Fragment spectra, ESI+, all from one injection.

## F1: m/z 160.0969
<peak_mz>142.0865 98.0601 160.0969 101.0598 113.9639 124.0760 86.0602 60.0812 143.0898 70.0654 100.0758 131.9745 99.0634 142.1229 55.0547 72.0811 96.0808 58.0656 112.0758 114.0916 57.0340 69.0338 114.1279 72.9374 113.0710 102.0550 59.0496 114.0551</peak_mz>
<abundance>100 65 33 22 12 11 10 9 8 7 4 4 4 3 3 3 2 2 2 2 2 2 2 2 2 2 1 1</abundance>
<ion>"C7H12NO2+ (H2O lost)" "C5H8NO+ (C2H6O2 lost)" "precursor" "C5H9O2+ (C2H5NO lost)" "" "C7H10NO+ (2 H2O lost)" "C4H8NO+ (C3H6O2 lost)" "C3H10N+ (C4H4O3 lost)" "" "C4H8N+ (C3H6O3 lost)" "C5H10NO+ (C2H4O2 lost)" "" "" "" "" "" "" "" "" "" "" "" "" "" "" "" "" ""</ion>
Interpretation: Composition C7H14NO3+; not identified further. Likely class: Pyrrolidines. It comes off at 23 s.

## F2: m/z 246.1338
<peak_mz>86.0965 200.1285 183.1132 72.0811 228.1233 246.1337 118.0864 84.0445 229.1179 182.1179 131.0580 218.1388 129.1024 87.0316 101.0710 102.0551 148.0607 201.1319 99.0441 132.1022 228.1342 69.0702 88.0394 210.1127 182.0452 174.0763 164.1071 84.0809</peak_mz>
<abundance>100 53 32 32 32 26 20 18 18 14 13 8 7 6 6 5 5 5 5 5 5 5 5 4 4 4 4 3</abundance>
<ion>"C5H12N+ (C6H8O5 lost)" "C10H18NO3+ (CH2O2 lost)" "" "C4H10N+ (C7H10O5 lost)" "C11H18NO4+ (H2O lost)" "precursor" "C5H12NO2+ (C6H8O3 lost)" "C4H6NO+ (C7H14O4 lost)" "" "C10H16NO2+ (CH2O2 + H2O lost)" "" "C10H20NO4+ (CO lost)" "" "" "" "C4H8NO2+ (C7H12O3 lost)" "C5H10NO4+ (C6H10O lost)" "" "C5H7O2+ (C6H13NO3 lost)" "C6H14NO2+ (C5H6O3 lost)" "" "C5H9+ (C6H11NO5 lost)" "C3H6NO2+ (C8H14O3 lost)" "C11H16NO3+ (2 H2O lost)" "" "" "" ""</ion>
Interpretation: Composition C11H20NO5+; not identified further. Likely class: Carboxylic acids and derivatives. It comes off at 23 s.

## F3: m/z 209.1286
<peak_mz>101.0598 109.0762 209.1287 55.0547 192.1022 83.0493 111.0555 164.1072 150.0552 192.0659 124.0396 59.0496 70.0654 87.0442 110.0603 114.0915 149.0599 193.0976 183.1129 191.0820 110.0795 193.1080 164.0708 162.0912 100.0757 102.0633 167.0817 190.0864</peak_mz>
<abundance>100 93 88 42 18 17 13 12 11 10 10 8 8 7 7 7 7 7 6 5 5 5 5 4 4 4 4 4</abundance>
<ion>"C5H9O2+ (C6H8N2 lost)" "C6H9N2+ (C5H8O2 lost)" "precursor" "C4H7+ (C7H10N2O2 lost)" "C11H14NO2+ (NH3 lost)" "C5H7O+ (C6H10N2O lost)" "C5H7N2O+ (C6H10O lost)" "C10H14NO+ (CH3NO lost)" "C8H8NO2+ (C3H9N lost)" "" "C6H6NO2+ (C5H11N lost)" "C3H7O+ (C8H10N2O lost)" "C4H8N+ (C7H9NO2 lost)" "C4H7O2+ (C7H10N2 lost)" "C6H8NO+ (C5H9NO lost)" "C6H12NO+ (C5H5NO lost)" "C9H9O2+ (C2H8N2 lost)" "C10H13N2O2+ (CH4 lost)" "C9H15N2O2+ (C2H2 lost)" "" "" "" "C9H10NO2+ (C2H7N lost)" "C10H12NO+ (CH5NO lost)" "C5H10NO+ (C6H7NO lost)" "" "" ""</ion>
Interpretation: Ion formula probably C11H17N2O2+. It comes off at 24 s.

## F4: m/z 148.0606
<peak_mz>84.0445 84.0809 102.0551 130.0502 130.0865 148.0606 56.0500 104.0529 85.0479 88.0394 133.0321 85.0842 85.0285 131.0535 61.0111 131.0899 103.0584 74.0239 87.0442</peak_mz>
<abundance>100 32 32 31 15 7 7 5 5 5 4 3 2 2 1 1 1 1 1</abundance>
<ion>"C4H6NO+ (CH2O2 + H2O lost)" "" "C4H8NO2+ (CH2O2 lost)" "C5H8NO3+ (H2O lost)" "" "precursor" "C3H6N+ (C2H4O4 lost)" "" "" "" "" "" "C4H5O2+ (CH5NO2 lost)" "" "" "" "" "" ""</ion>
Interpretation: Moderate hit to glutamic acid, NC(CCC(=O)O)C(=O)O; C5H9NO4 as [M+H]+. The formula is firmer than the structure. Compound class: Carboxylic acids and derivatives. It comes off at 25 s.

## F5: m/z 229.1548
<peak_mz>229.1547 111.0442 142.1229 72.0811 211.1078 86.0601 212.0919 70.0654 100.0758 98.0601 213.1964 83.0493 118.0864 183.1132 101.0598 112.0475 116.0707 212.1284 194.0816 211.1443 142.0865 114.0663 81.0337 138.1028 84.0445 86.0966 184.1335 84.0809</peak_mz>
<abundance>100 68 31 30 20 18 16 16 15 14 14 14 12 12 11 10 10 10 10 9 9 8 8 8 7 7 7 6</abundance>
<ion>"precursor" "C6H7O2+ (C5H14N2O lost)" "C8H16NO+ (C3H5NO2 lost)" "C4H10N+ (C7H11NO3 lost)" "" "C4H8NO+ (C7H13NO2 lost)" "" "C4H8N+ (C7H13NO3 lost)" "C5H10NO+ (C6H11NO2 lost)" "C5H8NO+ (C6H13NO2 lost)" "" "C5H7O+ (C6H14N2O2 lost)" "C5H12NO2+ (C6H9NO lost)" "C9H15N2O2+ (C2H6O lost)" "C5H9O2+ (C6H12N2O lost)" "" "C5H10NO2+ (C6H11NO lost)" "C11H18NO3+ (NH3 lost)" "" "C11H19N2O2+ (H2O lost)" "C7H12NO2+ (C4H9NO lost)" "" "C5H5O+ (C6H16N2O2 lost)" "" "C4H6NO+ (C7H15NO2 lost)" "C5H12N+ (C6H9NO3 lost)" "C10H18NO2+ (CH3NO lost)" "C5H10N+ (C6H11NO3 lost)"</ion>
Interpretation: Ion C11H21N2O3+, likely [M+H]+ of C11H20N2O3; structure open. It comes off at 26 s.

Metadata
Organism or sample type: Homo sapiens
Mass spectrometer: Q Exactive
Study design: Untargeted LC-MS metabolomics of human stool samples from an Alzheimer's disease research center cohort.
Material: stool
Title: U19 Stanford ADRC Samples
Tags: metabolomics, stool samples
MassIVE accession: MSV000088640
